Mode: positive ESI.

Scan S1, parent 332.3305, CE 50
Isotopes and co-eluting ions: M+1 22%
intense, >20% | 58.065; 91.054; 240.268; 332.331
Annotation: [M]+ of C23H42N: Benzyl-dimethyl-tetradecylammonium, CCCCCCCCCCCCCC[N+](C)(C)Cc1ccccc1, or an isomer much like it. Class: Benzene and substituted derivatives. Estimated probability 0.97. Eluted at 221 s.
Assigned peaks: 332.331 C23H42N+ precursor; 240.268 C16H34N+; 91.054 C7H7+; 58.065 C3H8N+
Possible structures for C23H42N [M]+ (probability): Benzyl-dimethyl-tetradecylammonium, CCCCCCCCCCCCCC[N+](C)(C)Cc1ccccc1, p=0.97; not listed, p=0.03

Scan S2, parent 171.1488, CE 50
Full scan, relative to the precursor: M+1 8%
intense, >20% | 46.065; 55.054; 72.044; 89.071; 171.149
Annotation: 3-Cyclohexyl-1,1-dimethylurea, CN(C)C(=O)NC1CCCCC1; C9H18N2O, [M+H]+. No standard was run. Class: Organic carbonic acids and derivatives. Estimated probability 0.92. Eluted at 218 s.
Assigned peaks: 171.149 C9H19N2O+ precursor; 89.071 C3H9N2O+; 72.044 C3H6NO+; 55.054 C4H7+; 46.065 C2H8N+
Possible structures for C9H18N2O [M+H]+ (probability): 3-Cyclohexyl-1,1-dimethylurea, CN(C)C(=O)NC1CCCCC1, p=0.92; not listed, p=0.08

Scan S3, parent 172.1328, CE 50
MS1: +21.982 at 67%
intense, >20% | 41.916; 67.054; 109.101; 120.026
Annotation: The ion is C9H18NO2+. Estimated probability 0.99. Eluted at 218 s.
Assigned peaks: 109.101 C8H13+; 67.054 C5H7+

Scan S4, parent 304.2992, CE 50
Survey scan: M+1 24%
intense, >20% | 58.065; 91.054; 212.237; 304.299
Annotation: [M]+ of C21H38N: Benzododecinium, CCCCCCCCCCCC[N+](C)(C)Cc1ccccc1, or an isomer much like it. Class: Benzene and substituted derivatives. Estimated probability 0.97. Eluted at 221 s.
Assigned peaks: 304.299 C21H38N+ precursor; 212.237 C14H30N+; 91.054 C7H7+; 58.065 C3H8N+
Possible structures for C21H38N [M]+ (probability): Benzododecinium, CCCCCCCCCCCC[N+](C)(C)Cc1ccccc1, p=0.97; not listed, p=0.03

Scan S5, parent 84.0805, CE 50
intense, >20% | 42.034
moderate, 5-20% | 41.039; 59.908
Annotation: The ion is C5H10N+. Possibly formed in the source. Estimated probability 0.96. Eluted at 220 s.
Assigned peaks: 42.034 C2H4N+; 41.039 C3H5+

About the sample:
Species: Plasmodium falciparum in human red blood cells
Acquired on: Thermo Orbitrap Exploris 240
Sample: time: 12 h; health: infected; dose: 41 µM; material: red blood cells; strain: PfD7-GFP; chromatography: HILIC; Atlantis Premier BEH Z-HILIC (100 x 2.1mm, 1.7um)
Study: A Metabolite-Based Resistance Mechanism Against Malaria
